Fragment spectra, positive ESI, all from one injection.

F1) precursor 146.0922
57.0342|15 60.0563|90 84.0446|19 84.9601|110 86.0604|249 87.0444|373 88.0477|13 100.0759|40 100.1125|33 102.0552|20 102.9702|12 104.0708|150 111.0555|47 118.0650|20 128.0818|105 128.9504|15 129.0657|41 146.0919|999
[M+H]+, C5H11N3O2, NC(N)=NCCCC(=O)O, 4-guanidinobutanoic acid [level 2]. RT = 178 s.
Fragment ions: m/z 86.0604 C4H8NO+ (CH4N2O lost) | m/z 87.0444 C4H7O2+ (piece *CCCC(=O)O) | m/z 104.0708 C4H10NO2+ (CH2N2 lost) | m/z 111.0555 C5H7N2O+ (H2O + NH3 lost) | m/z 128.0818 C5H10N3O+ (H2O lost) | m/z 129.0657 C5H9N2O2+ (NH3 lost) | m/z 146.0919 C5H12N3O2+ precursor

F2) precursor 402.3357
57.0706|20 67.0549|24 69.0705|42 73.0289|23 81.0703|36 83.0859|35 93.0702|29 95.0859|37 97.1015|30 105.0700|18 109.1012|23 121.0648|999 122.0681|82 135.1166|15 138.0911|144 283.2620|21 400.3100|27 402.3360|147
C26H43NO2, seen as [M+H]+: FA 18:1 amide of tyramine. The spectrum does not separate it from *NCc1cccc(OC)c1 with * = one 18:1 acyl chain. RT = 980 s.
Fragment ions: m/z 81.0703 C6H9+ | m/z 83.0859 C6H11+ | m/z 93.0702 C7H9+ | m/z 95.0859 C7H11+ | m/z 97.1015 C7H13+ | m/z 109.1012 C8H13+ | m/z 121.0648 C8H9O+ | m/z 135.1166 C10H15+ | m/z 138.0911 C8H12NO+ | m/z 402.3360 C26H44NO2+ precursor

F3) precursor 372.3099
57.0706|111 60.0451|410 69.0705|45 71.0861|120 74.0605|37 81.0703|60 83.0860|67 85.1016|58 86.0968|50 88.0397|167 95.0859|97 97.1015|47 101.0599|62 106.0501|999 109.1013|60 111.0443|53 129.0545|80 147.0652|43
Formula C21H41NO4, ion [M+H]+. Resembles Ser-C18:0 (CCCCCCCCCCCCCCCCCC(=O)NC(CO)C(=O)O) but not peak for peak; possibly an isomer. Branching and double-bond position are not determined by this spectrum. RT = 1089 s.
Fragment ions: m/z 57.0706 C4H9+ | m/z 60.0451 C2H6NO+ | m/z 71.0861 C5H11+ | m/z 81.0703 C6H9+ | m/z 85.1016 C6H13+ | m/z 88.0397 C3H6NO2+ | m/z 95.0859 C7H11+ | m/z 106.0501 C3H8NO3+ | m/z 109.1013 C8H13+

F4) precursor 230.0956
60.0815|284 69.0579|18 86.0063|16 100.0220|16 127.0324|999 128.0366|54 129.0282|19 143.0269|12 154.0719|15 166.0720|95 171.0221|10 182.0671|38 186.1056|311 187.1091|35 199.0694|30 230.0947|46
C9H16N3O2S, seen as [M]+. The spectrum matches Ergothioneine, C[N+](C)(C)C(Cc1c[nH]c(=S)[nH]1)C(=O)O (MSI level 2). Stereochemistry is not determined. RT = 176 s.
Fragment ions: m/z 60.0815 C3H10N+ protonated trimethylamine | m/z 86.0063 C3H4NS+ | m/z 127.0324 C5H7N2S+ | m/z 171.0221 C6H7N2O2S+ (piece *C(Cc1c[nH]c(=S)[nH]1)C(=O)O) | m/z 186.1056 C8H16N3S+ (CO2 lost) | m/z 230.0947 C9H16N3O2S+ precursor

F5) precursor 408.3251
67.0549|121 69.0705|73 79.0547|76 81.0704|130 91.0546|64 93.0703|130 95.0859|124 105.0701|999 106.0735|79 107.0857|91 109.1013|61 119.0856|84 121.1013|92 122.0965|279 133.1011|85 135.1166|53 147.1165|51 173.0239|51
[M+H]+ of FA 20:4 amide of phenethylamine, C28H41NO; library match, given at the level the spectrum supports. RT = 1093 s.
Fragment ions: m/z 79.0547 C6H7+ | m/z 81.0704 C6H9+ | m/z 91.0546 C7H7+ | m/z 93.0703 C7H9+ | m/z 95.0859 C7H11+ | m/z 105.0701 C8H9+ | m/z 107.0857 C8H11+ | m/z 109.1013 C8H13+ | m/z 119.0856 C9H11+ | m/z 121.1013 C9H13+ | m/z 122.0965 C8H12N+ | m/z 133.1011 C10H13+ | m/z 135.1166 C10H15+ | m/z 147.1165 C11H15+

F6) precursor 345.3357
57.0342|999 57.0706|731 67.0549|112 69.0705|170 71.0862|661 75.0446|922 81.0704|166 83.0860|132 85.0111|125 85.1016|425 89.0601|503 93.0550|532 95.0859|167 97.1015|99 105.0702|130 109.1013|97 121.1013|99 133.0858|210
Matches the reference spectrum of MG O-18:0: C21H44O3, ion [M+H]+. RT = 1105 s.
Fragment ions: m/z 57.0342 C3H5O+ | m/z 57.0706 C4H9+ | m/z 67.0549 C5H7+ | m/z 69.0705 C5H9+ | m/z 71.0862 C5H11+ | m/z 75.0446 C3H7O2+ | m/z 81.0704 C6H9+ | m/z 83.0860 C6H11+ | m/z 85.1016 C6H13+ | m/z 93.0550 C3H9O3+ | m/z 95.0859 C7H11+ | m/z 97.1015 C7H13+ | m/z 109.1013 C8H13+ | m/z 121.1013 C9H13+

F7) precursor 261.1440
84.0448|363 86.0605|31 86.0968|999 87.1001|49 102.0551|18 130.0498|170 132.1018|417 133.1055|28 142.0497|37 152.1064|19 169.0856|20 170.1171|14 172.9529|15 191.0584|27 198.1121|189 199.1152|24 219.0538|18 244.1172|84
gamma-Glutamylleucine, C11H20N2O5, [M+H]+, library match (level 2). SMILES CC(C)CC(NC(=O)CCC(N)C(=O)O)C(=O)O Stereochemistry is not determined. RT = 524 s.
Fragment ions: m/z 84.0448 C4H6NO+ | m/z 86.0605 C4H8NO+ | m/z 86.0968 C5H12N+ | m/z 102.0551 C4H8NO2+ | m/z 130.0498 C5H8NO3+ | m/z 132.1018 C6H14NO2+ | m/z 142.0497 C6H8NO3+ | m/z 152.1064 C9H14NO+ | m/z 169.0856 C9H13O3+ (C2H8N2O2 lost) | m/z 170.1171 C9H16NO2+ (C2H5NO3 lost) | m/z 198.1121 C10H16NO3+ (CH5NO2 lost)

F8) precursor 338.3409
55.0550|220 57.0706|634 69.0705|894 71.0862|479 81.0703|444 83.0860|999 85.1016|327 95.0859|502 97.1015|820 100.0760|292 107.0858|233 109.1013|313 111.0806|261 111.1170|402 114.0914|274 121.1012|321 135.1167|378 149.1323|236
Lipid FA 22:1 amide (C22H43NO, [M+H]+), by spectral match. RT = 1262 s.
Fragment ions: m/z 55.0550 C4H7+ | m/z 57.0706 C4H9+ | m/z 69.0705 C5H9+ | m/z 71.0862 C5H11+ | m/z 81.0703 C6H9+ | m/z 83.0860 C6H11+ | m/z 85.1016 C6H13+ | m/z 95.0859 C7H11+ | m/z 97.1015 C7H13+ | m/z 100.0760 C5H10NO+ | m/z 107.0858 C8H11+ | m/z 109.1013 C8H13+ | m/z 111.0806 C7H11O+ | m/z 111.1170 C8H15+ | m/z 114.0914 C6H12NO+ | m/z 121.1012 C9H13+ | m/z 135.1167 C10H15+ | m/z 149.1323 C11H17+

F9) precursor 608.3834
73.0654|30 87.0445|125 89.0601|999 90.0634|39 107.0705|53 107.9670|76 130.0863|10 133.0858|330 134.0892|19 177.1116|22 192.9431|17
Tentative: HO-PEG13-OH (C26H54O14, [M+NH4]+), OCCOCCOCCOCCOCCOCCOCCOCCOCCOCCOCCOCCOCCO, or a close isomer. RT = 583 s.
Fragment ions: m/z 73.0654 C4H9O+ | m/z 87.0445 C4H7O2+ | m/z 89.0601 C4H9O2+ | m/z 133.0858 C6H13O3+

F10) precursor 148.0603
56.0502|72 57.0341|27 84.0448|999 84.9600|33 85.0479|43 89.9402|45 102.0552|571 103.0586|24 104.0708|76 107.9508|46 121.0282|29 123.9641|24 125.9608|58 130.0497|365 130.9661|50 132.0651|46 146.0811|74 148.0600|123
C5H9NO4, seen as [M+H]+. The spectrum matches glutamic acid, C(CC(=O)O)C(N)C(=O)O (MSI level 2). RT = 172 s.
Fragment ions: m/z 56.0502 C3H6N+ (C2H4O4 lost) | m/z 84.0448 C4H6NO+ (CH2O2 + H2O lost) | m/z 102.0552 C4H8NO2+ (CH2O2 lost) | m/z 130.0497 C5H8NO3+ (H2O lost) | m/z 148.0600 C5H10NO4+ precursor

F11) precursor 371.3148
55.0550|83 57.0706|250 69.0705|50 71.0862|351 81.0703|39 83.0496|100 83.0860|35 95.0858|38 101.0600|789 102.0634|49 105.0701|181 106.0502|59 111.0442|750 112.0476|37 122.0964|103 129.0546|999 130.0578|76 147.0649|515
Formula C22H42O4, ion [M+H]+. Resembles Di(2-ethylhexyl) adipate (CCCCC(CC)COC(=O)CCCCC(=O)OCC(CC)CCCC) but not peak for peak; possibly an isomer. RT = 1223 s.
Fragment ions: m/z 55.0550 C4H7+ | m/z 57.0706 C4H9+ | m/z 71.0862 C5H11+ | m/z 83.0496 C5H7O+ | m/z 101.0600 C5H9O2+ | m/z 111.0442 C6H7O2+ | m/z 129.0546 C6H9O3+ | m/z 147.0649 C6H11O4+

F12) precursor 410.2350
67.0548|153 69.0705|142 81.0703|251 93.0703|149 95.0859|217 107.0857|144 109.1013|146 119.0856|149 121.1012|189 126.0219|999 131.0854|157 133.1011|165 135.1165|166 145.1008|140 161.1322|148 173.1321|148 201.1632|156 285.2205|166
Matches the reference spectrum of FA 20:5 amide of taurine: C22H35NO4S, ion [M+H]+. Double-bond position and branching are not determined. RT = 978 s.
Fragment ions: m/z 81.0703 C6H9+ | m/z 93.0703 C7H9+ | m/z 95.0859 C7H11+ | m/z 107.0857 C8H11+ | m/z 109.1013 C8H13+ | m/z 119.0856 C9H11+ | m/z 121.1012 C9H13+ | m/z 126.0219 C2H8NO3S+ | m/z 131.0854 C10H11+ | m/z 133.1011 C10H13+ | m/z 135.1165 C10H15+ | m/z 145.1008 C11H13+ | m/z 161.1322 C12H17+ | m/z 173.1321 C13H17+

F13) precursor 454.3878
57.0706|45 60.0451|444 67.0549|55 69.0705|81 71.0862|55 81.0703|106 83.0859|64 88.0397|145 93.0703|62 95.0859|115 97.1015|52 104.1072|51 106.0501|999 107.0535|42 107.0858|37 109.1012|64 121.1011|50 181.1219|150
[M+H]+ of C27H51NO4. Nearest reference: FA 24:1 amide of serine; the fit is partial. RT = 1088 s.
Fragment ions: m/z 57.0706 C4H9+ | m/z 60.0451 C2H6NO+ | m/z 67.0549 C5H7+ | m/z 69.0705 C5H9+ | m/z 81.0703 C6H9+ | m/z 83.0859 C6H11+ | m/z 88.0397 C3H6NO2+ | m/z 93.0703 C7H9+ | m/z 95.0859 C7H11+ | m/z 97.1015 C7H13+ | m/z 106.0501 C3H8NO3+ | m/z 109.1012 C8H13+ | m/z 121.1011 C9H13+

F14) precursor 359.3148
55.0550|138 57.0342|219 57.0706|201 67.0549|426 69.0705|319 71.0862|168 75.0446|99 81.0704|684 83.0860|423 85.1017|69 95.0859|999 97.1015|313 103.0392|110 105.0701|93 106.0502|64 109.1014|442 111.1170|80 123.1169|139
Level 3: C21H42O4 | [M+H]+ | MG 18:0 or isomer. RT = 995 s.
Fragment ions: m/z 55.0550 C4H7+ | m/z 57.0342 C3H5O+ | m/z 57.0706 C4H9+ | m/z 67.0549 C5H7+ | m/z 69.0705 C5H9+ | m/z 71.0862 C5H11+ | m/z 75.0446 C3H7O2+ | m/z 81.0704 C6H9+ | m/z 83.0860 C6H11+ | m/z 85.1017 C6H13+ | m/z 95.0859 C7H11+ | m/z 97.1015 C7H13+ | m/z 109.1014 C8H13+ | m/z 111.1170 C8H15+ | m/z 123.1169 C9H15+

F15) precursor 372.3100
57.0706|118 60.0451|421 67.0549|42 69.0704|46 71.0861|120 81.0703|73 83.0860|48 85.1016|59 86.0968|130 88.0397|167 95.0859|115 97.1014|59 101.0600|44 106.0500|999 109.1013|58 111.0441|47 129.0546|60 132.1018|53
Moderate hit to Ser-C18:0, CCCCCCCCCCCCCCCCCC(=O)NC(CO)C(=O)O; C21H41NO4 as [M+H]+. The formula is firmer than the structure. Chain isomers are possible. RT = 1111 s.
Fragment ions: m/z 57.0706 C4H9+ | m/z 60.0451 C2H6NO+ | m/z 67.0549 C5H7+ | m/z 71.0861 C5H11+ | m/z 81.0703 C6H9+ | m/z 85.1016 C6H13+ | m/z 88.0397 C3H6NO2+ | m/z 95.0859 C7H11+ | m/z 106.0500 C3H8NO3+ | m/z 109.1013 C8H13+

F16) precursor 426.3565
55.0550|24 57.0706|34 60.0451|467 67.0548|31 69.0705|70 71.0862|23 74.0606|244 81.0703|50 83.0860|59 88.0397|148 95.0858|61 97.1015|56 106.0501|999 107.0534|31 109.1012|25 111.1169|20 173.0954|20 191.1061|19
Lipid FA 22:1 amide of serine (C25H47NO4, [M+H]+), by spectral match. RT = 1204 s.
Fragment ions: m/z 55.0550 C4H7+ | m/z 57.0706 C4H9+ | m/z 60.0451 C2H6NO+ | m/z 67.0548 C5H7+ | m/z 69.0705 C5H9+ | m/z 81.0703 C6H9+ | m/z 83.0860 C6H11+ | m/z 88.0397 C3H6NO2+ | m/z 95.0858 C7H11+ | m/z 97.1015 C7H13+ | m/z 106.0501 C3H8NO3+ | m/z 109.1012 C8H13+

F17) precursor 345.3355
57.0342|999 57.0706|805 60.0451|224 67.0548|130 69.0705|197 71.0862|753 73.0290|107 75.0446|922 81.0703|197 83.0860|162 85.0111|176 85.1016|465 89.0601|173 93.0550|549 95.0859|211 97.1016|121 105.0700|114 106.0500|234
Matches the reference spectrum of MG O-18:0: C21H44O3, ion [M+H]+. RT = 905 s.
Fragment ions: m/z 57.0342 C3H5O+ | m/z 57.0706 C4H9+ | m/z 67.0548 C5H7+ | m/z 69.0705 C5H9+ | m/z 71.0862 C5H11+ | m/z 73.0290 C3H5O2+ | m/z 75.0446 C3H7O2+ | m/z 81.0703 C6H9+ | m/z 83.0860 C6H11+ | m/z 85.1016 C6H13+ | m/z 93.0550 C3H9O3+ | m/z 95.0859 C7H11+ | m/z 97.1016 C7H13+

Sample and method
Organism: Nostoc punctiforme
Instrument: Q Exactive
Preparation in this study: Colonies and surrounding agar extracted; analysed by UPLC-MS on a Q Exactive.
Genotype: wild type
Extract: colony and surrounding agar
Medium: BG11 agar (with nitrogen)
Strain: ATCC 29133 (PCC 73102)
Title: Nostoc punctiforme ATCC 29133
